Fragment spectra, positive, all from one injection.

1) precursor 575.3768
69.0705:42 C5H9+; 70.0655:473 C4H8N+; 72.0811:90 C4H10N+; 84.0446:28; 86.0966:999 C5H12N+; 118.0864:107 C5H12NO2+; 120.0809:125 C8H10N+; 129.1023:80 C6H13N2O+; 133.0614:39; 143.1189:46 C7H15N2O+; 157.0977:26; 171.1129:328 C8H15N2O2+; 175.1080:186 C7H15N2O3+; 216.0987:29; 217.1338:123 C13H17N2O+; 226.1195:42 C10H16N3O3+; 243.1717:38; 244.0939:38; 245.1298:48; 288.1920:516 C13H26N3O4+; 331.1631:53; 428.2169:34
What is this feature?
The ion is C26H51N6O8+. (p = 0.98). Retention 1.8 min.

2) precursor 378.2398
55.0548:18; 60.0450:18; 69.0703:24; 70.0655:195 C4H8N+; 71.0688:15; 72.0811:421 C4H10N+; 84.0809:14; 86.0966:999 C5H12N+; 106.0499:29; 110.0715:15; 120.0809:97 C8H10N+; 129.1025:15; 136.0761:14; 166.0869:73 C9H12NO2+; 173.1296:16; 183.1493:20; 185.1650:803 C10H21N2O+ (C10H11NO3 lost); 201.1234:44 C9H17N2O3+ (C11H15NO lost); 212.1034:41 C9H14N3O3+ (C11H18O lost); 213.1600:306 C11H21N2O2+ (C9H11NO2 lost); 265.1550:26; 279.1702:22
What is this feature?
Ion C20H32N3O4+, likely [M+H]+ of C20H31N3O4; structure open. Class: Polypeptides. (p = 0.99). Retention 4.5 min.
Structure candidates for C20H31N3O4 [M+H]+, most likely first: Ile-Val-Phe, CCC(C)C(N)C(=O)NC(C(=O)NC(Cc1ccccc1)C(=O)O)C(C)C, p=0.44; Leu-Val-Phe, CC(C)CC(N)C(=O)NC(C(=O)NC(Cc1ccccc1)C(=O)O)C(C)C, p=0.04; Val-Ile-Phe, CCC(C)C(NC(=O)C(N)C(C)C)C(=O)NC(Cc1ccccc1)C(=O)O, p=0.03; none of these, p=0.49

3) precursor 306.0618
60.0449:92 C2H6NO+; 72.0811:118 C4H10N+; 74.0603:53 C3H8NO+; 84.0444:47 C4H6NO+; 86.0966:283 C5H12N+; 87.0552:44; 102.0549:42 C4H8NO2+; 112.0508:251; 129.1023:170; 132.1022:91 C6H14NO2+ (C3H3NaO5S lost); 134.0450:59 C4H8NO4+ (C5H9NaO3S lost); 143.0316:913 C4H8NaO4+ (C5H9NO3S lost); 145.0608:48; 147.0766:56; 150.0585:60 C5H12NO2S+ (C4H5NaO5 lost); 159.1131:43; 173.0558:48; 173.1287:629; 186.0197:735 C5H9NNaO3S+ (C4H8O4 lost); 201.1238:100; 262.0724:136 C8H17NNaO5S+ (CO2 lost); 306.0622:999 precursor
Which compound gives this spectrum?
Ion C9H17NNaO7S+, likely [M+Na]+ of C9H17NO7S; structure open. (p = 0.99). Retention 0.7 min.
Structure candidates for C9H17NO7S [M+Na]+, most likely first: O=C(O)C1CSC(C(O)C(O)C(O)C(O)CO)N1, p=0.15; O=CC(NC(CS)C(=O)O)C(O)C(O)C(O)CO, p=0.10; none of these, p=0.75

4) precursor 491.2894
70.0655:754 C4H8N+; 72.0811:47 C4H10N+; 136.0758:179 C8H10NO+; 183.1494:20; 229.1550:999 C11H21N2O3+; 235.1443:90 C13H19N2O2+; 263.1393:87 C14H19N2O3+
What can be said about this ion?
The ion is C25H39N4O6+. (p = 0.99). Retention 4.1 min.

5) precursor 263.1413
56.0501:122 C3H6N+; 61.0112:25; 70.0655:999 C4H8N+ (C7H15NO3S lost); 74.0604:14; 86.0966:227 C5H12N+ (C6H11NO3S lost); 104.0530:279 C4H10NS+ (C7H13NO3 lost); 116.0707:35; 120.0809:40 C8H10N+ (C3H13NO3S lost); 132.1020:19; 150.0585:41 C5H12NO2S+ (C6H11NO lost); 157.1340:21; 166.0864:12; 169.1338:15; 215.1392:28; 217.1362:17; 263.1398:215 precursor
Identity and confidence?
Ion C11H23N2O3S+, likely [M+H]+ of C11H22N2O3S; structure open. Class: Carboxylic acids and derivatives. (p = 0.98). Retention 1.3 min.
Structure candidates for C11H22N2O3S [M+H]+, most likely first: methionylisoleucine, CCC(C)C(NC(=O)C(N)CCSC)C(=O)O, p=0.42; none of these, p=0.58

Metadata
Instrument: Q Exactive
Preparation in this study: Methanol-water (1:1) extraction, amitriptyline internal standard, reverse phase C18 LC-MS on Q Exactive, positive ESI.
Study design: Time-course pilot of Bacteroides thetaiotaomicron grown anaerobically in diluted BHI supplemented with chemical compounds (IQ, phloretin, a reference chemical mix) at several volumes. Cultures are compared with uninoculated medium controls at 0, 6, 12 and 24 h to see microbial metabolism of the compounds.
Sample: treatment: phloretin; method: C18 reverse phase, positive ESI, Q Exactive; extract: methanol-water (1:1); medium: diluted BHI; setting: anaerobic; run type: medium control; time: 6 h
Title: Bacteroides thetaiotaomicron
Accession: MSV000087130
